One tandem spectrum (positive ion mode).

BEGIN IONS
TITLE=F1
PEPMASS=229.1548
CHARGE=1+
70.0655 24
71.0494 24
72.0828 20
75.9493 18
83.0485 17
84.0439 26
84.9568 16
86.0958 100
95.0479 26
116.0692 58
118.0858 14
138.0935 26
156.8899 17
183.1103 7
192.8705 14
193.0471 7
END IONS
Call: Likely formula C11H20N2O3 ([M+H]+, ion C11H21N2O3+). RT = 7.8 min.
Candidates for C11H20N2O3 [M+H]+, with the chance of each: Leucylproline, CC(C)CC(N)C(=O)N1CCCC1C(=O)O (18%); H-Ile-Pro-OH, CCC(C)C(N)C(=O)N1CCCC1C(=O)O (7%); none of these (75%)
Assigned peaks: 70.0655 = C4H8N+ (C7H13NO3 lost); 71.0494 = C4H7O+ (C7H14N2O2 lost); 83.0485 = C5H7O+ (C6H14N2O2 lost); 84.0439 = C4H6NO+ (C7H15NO2 lost); 86.0958 = C5H12N+ (C6H9NO3 lost); 118.0858 = C5H12NO2+ (C6H9NO lost)

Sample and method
Organism: Homo sapiens
Mass spectrometer: 6540 Q-TOF LC/MS
Time: 16 h
Material: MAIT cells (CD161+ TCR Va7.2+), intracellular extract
Treatment: unstimulated control
Data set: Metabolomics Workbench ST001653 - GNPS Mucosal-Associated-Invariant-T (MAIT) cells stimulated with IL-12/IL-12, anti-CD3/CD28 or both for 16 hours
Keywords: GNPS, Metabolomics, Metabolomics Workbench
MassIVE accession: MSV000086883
